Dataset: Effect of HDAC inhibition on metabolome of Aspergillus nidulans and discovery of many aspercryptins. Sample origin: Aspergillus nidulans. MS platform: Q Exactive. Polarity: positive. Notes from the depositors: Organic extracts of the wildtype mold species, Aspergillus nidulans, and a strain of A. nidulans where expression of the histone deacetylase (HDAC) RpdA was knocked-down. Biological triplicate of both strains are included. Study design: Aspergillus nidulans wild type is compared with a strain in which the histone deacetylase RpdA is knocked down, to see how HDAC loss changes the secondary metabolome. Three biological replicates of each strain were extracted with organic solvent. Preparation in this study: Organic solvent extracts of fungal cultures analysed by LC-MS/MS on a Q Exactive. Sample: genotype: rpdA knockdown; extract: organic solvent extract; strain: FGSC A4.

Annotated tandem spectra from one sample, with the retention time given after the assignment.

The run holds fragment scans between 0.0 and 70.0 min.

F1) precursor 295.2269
67.0550:37[C5H7+] 69.0707:17[C5H9+] 79.0549:13[C6H7+] 81.0705:55[C6H9+] 83.0862:13[C6H11+] 93.0704:40[C7H9+] 95.0861:32[C7H11+] 105.0703:13[C8H9+] 107.0860:26[C8H11+] 109.1016:25[C8H13+] 119.0859:19[C9H11+] 121.1015:34[C9H13+] 123.1171:31[C9H15+] 131.0857:10[C10H11+] 133.1013:25[C10H13+] 135.0806:11[C9H11O+] 135.1170:22[C10H15+] 137.0598:13[C8H9O2+] 147.1169:23[C11H15+] 149.1326:30[C11H17+] 161.0962:15[C11H13O+] 161.1326:15[C12H17+] 163.1482:25[C12H19+] 171.1170:16 175.1119:17 175.1483:17[C13H19+] 179.1068:12[C11H15O2+] 189.1275:14 193.1225:16[C12H17O2+] 207.1381:26[C13H19O2+] 217.1952:37[C16H25+] 221.1536:12[C14H21O2+] 231.1745:12[C16H23O+] 241.1951:24[C18H25+] 259.2057:30[C18H27O+] 277.2163:100[C18H29O2+]
F2) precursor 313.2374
67.0550:49[C5H7+] 69.0706:19[C5H9+] 79.0549:17[C6H7+] 81.0705:69[C6H9+] 91.0548:75[C7H7+] 93.0704:50[C7H9+] 95.0860:34[C7H11+] 105.0703:20[C8H9+] 107.0859:33[C8H11+] 109.1016:29[C8H13+] 119.0858:24[C9H11+] 121.1015:51[C9H13+] 123.1171:44[C9H15+] 133.1013:32[C10H13+] 135.0806:16[C9H11O+] 135.1169:31[C10H15+] 147.1169:33[C11H15+] 149.0234:34 149.1326:35[C11H17+] 161.0962:22[C11H13O+] 161.1325:26[C12H17+] 163.1118:17[C11H15O+] 163.1482:43[C12H19+] 171.1169:24[C13H15+] 175.1119:26 175.1483:26 179.1068:17 189.1275:23 193.1224:33 207.1380:42 217.1952:59[C16H25+] 221.1537:19 231.1744:21[C16H23O+] 241.1951:33[C18H25+] 259.2057:39[C18H27O+] 277.2162:100[C18H29O2+]
F3) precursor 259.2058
57.0708:1 69.0707:1 97.0653:2[C6H9O+] 105.0703:13[C8H9+] 117.0702:3[C9H9+] 119.0858:2[C9H11+] 121.1017:1 123.1172:1 129.0701:1 131.0857:5[C10H11+] 133.1013:2[C10H13+] 143.0856:1 145.1013:3[C11H13+] 147.0806:2[C10H11O+] 147.1170:2[C11H15+] 149.1326:1 157.1013:4[C12H13+] 159.1170:4[C12H15+] 161.0962:3[C11H13O+] 161.1326:12[C12H17+] 171.1170:7[C13H15+] 173.1327:3[C13H17+] 175.1120:3[C12H15O+] 175.1483:16[C13H19+] 185.1326:3[C14H17+] 187.1482:1 189.1276:2[C13H17O+] 199.1482:3[C15H19+] 213.1639:2[C16H21+] 215.1796:7[C16H23+] 217.1956:1 231.0654:3 231.2109:2[C17H27+] 241.1951:39[C18H25+] 242.1986:2 259.2057:100[precursor]
F4) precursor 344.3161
60.0452:73[C2H6NO+] 83.0862:2 88.0763:100[C4H10NO+] 95.0861:3 101.0239:3 109.1016:2 163.0757:2 240.2326:2 252.2685:4 255.1746:2 264.2686:4 265.2524:2 270.2792:5[C17H36NO+] 282.0881:3 282.2792:72[C18H36NO+] 283.0924:3 283.2828:5 300.2898:93[C18H38NO2+] 301.2932:6 308.2951:4 309.2213:3 311.0909:3 312.0951:4 325.1071:11 326.1105:18 326.3055:10[C20H40NO2+] 327.2318:4 344.3160:70[precursor]
F5) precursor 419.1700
71.0863:9[C5H11+] 85.1018:8[C6H13+] 108.0448:4 121.0286:4 123.0443:4[C7H7O2+] 124.0521:5 139.0390:13[C7H7O3+] 141.0546:3 149.0234:11[C8H5O3+] 151.0390:4 165.0547:4 177.0547:11[C10H9O3+] 178.0627:6 215.0702:5[C13H11O3+] 217.0859:3 217.1225:7[C14H17O2+] 219.1382:3 243.0652:10[C14H11O4+] 244.0732:6 247.1328:20[C15H19O3+] 260.0680:21[C14H12O5+•] 261.0724:5 261.1120:5 262.0836:19[C14H14O5+•] 263.1277:100[C15H19O4+] 264.1310:4 281.1382:89 282.1176:4 282.1414:5 337.1435:7[C21H21O4+] 339.1590:33[C21H23O4+] 355.1539:9[C21H23O5+] 357.1694:13 373.7164:5 383.1488:9[C22H23O6+] 401.1596:8[C22H25O7+]
F6) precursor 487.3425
95.0861:13[C7H11+] 113.0965:21[C7H13O+] 121.1015:9[C9H13+] 123.1171:9[C9H15+] 131.0857:24[C10H11+] 147.1169:44[C11H15+] 149.1326:28[C11H17+] 161.1326:46[C12H17+] 163.1483:16[C12H19+] 165.1275:100[C11H17O+] 173.1326:28[C13H17+] 175.1483:10[C13H19+] 179.0703:9[C10H11O3+] 179.1432:24[C12H19O+] 191.1431:53[C13H19O+] 201.1639:14[C15H21+] 209.1174:10[C12H17O3+] 229.1587:8[C16H21O+] 249.0394:25 259.1694:11[C17H23O2+] 261.1851:12[C17H25O2+] 267.1743:16[C19H23O+] 273.1849:9[C18H25O2+] 277.1799:12[C17H25O3+] 285.1850:18[C19H25O2+] 295.1695:10 301.1798:9[C19H25O3+] 303.1954:12[C19H27O3+] 327.1955:19[C21H27O3+] 341.2112:9[C22H29O3+] 345.2057:13 373.2889:12[C28H37+] 391.2995:9[C28H39O+] 433.3102:21[C30H41O2+] 451.3209:29[C30H43O3+] 469.3316:14[C30H45O4+]
F7) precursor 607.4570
67.0550:8[C5H7+] 81.0705:12[C6H9+] 93.0704:7[C7H9+] 95.0861:5[C7H11+] 107.0859:4[C8H11+] 109.1016:8[C8H13+] 121.1015:9[C9H13+] 123.1171:18[C9H15+] 133.1012:4 135.0806:3 135.1170:6[C10H15+] 147.0806:3 147.1168:3 149.0962:3 149.1326:8[C11H17+] 153.0911:5[C9H13O2+] 161.0963:3 161.1326:5[C12H17+] 163.1118:7[C11H15O+] 163.1482:11[C12H19+] 167.1068:3 171.1169:3 175.1118:3 175.1483:6[C13H19+] 179.1068:4 181.1224:10[C11H17O2+] 189.1275:4[C13H17O+] 193.1224:9[C12H17O2+] 207.1381:13[C13H19O2+] 217.1953:12[C16H25+] 221.1537:7[C14H21O2+] 231.1744:5[C16H23O+] 241.1952:12[C18H25+] 259.2057:17[C18H27O+] 277.2162:100[C18H29O2+] 278.2195:6
F8) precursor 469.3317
81.0706:11[C6H9+] 93.0704:20[C7H9+] 95.0861:11[C7H11+] 107.0860:24[C8H11+] 109.1015:13[C8H13+] 119.0859:12[C9H11+] 121.1015:24[C9H13+] 123.1171:22[C9H15+] 131.0858:13[C10H11+] 133.1013:15[C10H13+] 135.0806:13[C9H11O+] 135.1170:10[C10H15+] 145.1013:11[C11H13+] 147.1169:82[C11H15+] 149.1326:100[C11H17+] 161.1326:41[C12H17+] 163.1482:35[C12H19+] 171.1381:31[C10H19O2+] 173.1327:35[C13H17+] 175.1483:18[C13H19+] 179.1432:22[C12H19O+] 191.1431:92[C13H19O+] 201.1639:19[C15H21+] 209.1173:10[C12H17O3+] 225.1640:11[C17H21+] 249.1637:12[C19H21+] 259.1693:21[C17H23O2+] 267.1745:16[C19H23O+] 277.1800:15[C17H25O3+] 285.1850:29[C19H25O2+] 301.1800:10[C19H25O3+] 303.1958:14[C19H27O3+] 327.1954:17[C21H27O3+] 341.2111:10[C22H29O3+] 433.3100:11[C30H41O2+] 451.3208:21[C30H43O3+]
F9) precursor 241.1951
59.0499:2 69.0706:2[C5H9+] 71.0863:2[C5H11+] 81.0705:2[C6H9+] 83.0862:2[C6H11+] 91.0547:1[C7H7+] 95.0860:2[C7H11+] 97.1017:1[C7H13+] 103.0758:3 105.0702:1[C8H9+] 107.0858:1[C8H11+] 109.1016:2[C8H13+] 117.0702:2[C9H9+] 121.1014:2[C9H13+] 123.1171:1[C9H15+] 129.0701:2[C10H9+] 131.0856:3[C10H11+] 143.0856:3[C11H11+] 143.1067:3 145.1012:2[C11H13+] 147.1168:2[C11H15+] 157.1012:7[C12H13+] 159.1169:4[C12H15+] 159.9690:1 161.1326:2[C12H17+] 163.1481:2[C12H19+] 164.0788:3 171.1168:13[C13H15+] 173.1325:3[C13H17+] 181.1587:4 185.1325:8[C14H17+] 199.1481:6[C15H19+] 213.1637:2[C16H21+] 223.1693:2 225.0943:2 241.1949:100[precursor]
F10) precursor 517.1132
257.0444:15[C14H9O5+] 259.0601:2 271.0599:3 365.0656:10[C20H13O7+] 378.0737:3 379.0812:6[C21H15O7+] 393.0604:88[C21H13O8+] 394.0677:38 395.0736:4 471.1075:2 499.1026:4[C28H19O9+] 517.1130:100[precursor]
F11) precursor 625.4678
67.0550:7[C5H7+] 81.0705:11[C6H9+] 93.0704:5[C7H9+] 95.0860:5[C7H11+] 107.0859:4 109.1016:6[C8H13+] 121.1014:8[C9H13+] 123.1171:16[C9H15+] 133.1013:3 135.1169:5[C10H15+] 145.1013:3 147.1169:3 149.1326:7[C11H17+] 153.0911:4[C9H13O2+] 161.0960:3 161.1326:4 163.1118:6[C11H15O+] 163.1482:11[C12H19+] 167.1067:3 175.1118:3 175.1483:5[C13H19+] 179.1067:3 181.1223:9[C11H17O2+] 189.1275:3 193.1224:7[C12H17O2+] 195.1381:3 207.1380:12[C13H19O2+] 217.1951:10[C16H25+] 221.1536:5[C14H21O2+] 231.1745:4[C16H23O+] 241.1950:11[C18H25+] 255.1955:4 259.2057:16[C18H27O+] 277.2161:100[C18H29O2+] 278.2195:5 295.2268:4
F12) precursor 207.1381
67.0550:2 79.0549:2 81.0705:2 93.0704:4[C7H9+] 105.0703:3[C8H9+] 107.0859:3 119.0859:2 129.0701:2 133.1013:2 145.1013:6[C11H13+] 147.1168:77[C11H15+] 148.1202:4 150.0267:2 161.0962:3 161.1325:9[C12H17+] 171.1169:31[C13H15+] 172.1202:2 189.1275:36[C13H17O+] 190.1308:2 207.1380:100[precursor]
F13) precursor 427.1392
84.0451:13 87.0560:18 101.0715:26 123.0443:23[C7H7O2+] 135.0442:13[C8H7O2+] 139.0391:67[C7H7O3+] 151.0391:14[C8H7O3+] 165.0549:11[C9H9O3+] 167.0704:79[C9H11O3+] 171.1381:72 227.0704:26[C14H11O3+] 228.0782:48[C14H12O3+•] 229.0864:14[C14H13O3+] 243.0653:26[C14H11O4+] 244.0733:14[C14H12O4+•] 245.0811:20[C14H13O4+] 255.0653:21[C15H11O4+] 256.0731:32[C15H12O4+•] 257.0810:90[C15H13O4+] 271.0602:54[C15H11O5+] 271.0965:15[C16H15O4+] 272.0679:13[C15H12O5+•] 273.0758:58[C15H13O5+] 287.0915:42[C16H15O5+] 288.0993:100[C16H16O5+•] 331.0963:13 349.1075:40[C21H17O5+] 349.1460:40 350.1495:12 351.0866:13[C20H15O6+] 353.1022:23[C20H17O6+] 367.1178:30[C21H19O6+] 377.1022:31[C22H17O6+] 395.1129:55[C22H19O7+] 409.1285:27[C23H21O7+] 427.1393:16[precursor]

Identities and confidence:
F1 (295.2269): Ion formula C18H31O3+; adduct and structure open. Confidence 1.00. Observed at 39.80 min.
F2 (313.2374): Ion formula C18H33O4+; adduct and structure open. This ion alone may not settle the call. Observed at 39.76 min.
F3 (259.2058): Ion formula C18H27O+; adduct and structure open. Class: Fatty Acyls. Observed at 39.96 min.
F4 (344.3161): Ion formula C20H42NO3+; adduct and structure open. Observed at 39.21 min.
Chance of each structure for C20H41NO3 [M+H]+: 4-(hydroxymethyl)-2-methyl-6-tetradecyl-1,3-oxazinan-5-ol, CCCCCCCCCCCCCCC1OC(C)NC(CO)C1O (0.39) | other (0.61)
F5 (419.1700): Ion formula C22H27O8+; adduct and structure open. Observed at 39.14 min.
F6 (487.3425): Ion formula C30H47O5+; adduct and structure open. Observed at 40.09 min.
F7 (607.4570): Ion formula C36H63O7+; adduct and structure open. This ion alone may not settle the call. Confidence 0.94. Observed at 39.56 min.
F8 (469.3317): Ion formula C30H45O4+; adduct and structure open. Confidence 1.00. Observed at 39.96 min.
F9 (241.1951): Ion formula C18H25+; adduct and structure open. Observed at 39.45 min.
F10 (517.1132): Likely formula C28H20O10 ([M+H]+, ion C28H21O10+). Confidence 0.96. Observed at 39.64 min.
F11 (625.4678): Ion formula C36H65O8+; adduct and structure open. Observed at 40.02 min.
F12 (207.1381): Ion formula C13H19O2+; adduct and structure open. Observed at 39.59 min.
F13 (427.1392): Ion formula C23H23O8+; adduct and structure open. Confidence 0.99. Observed at 40.11 min.
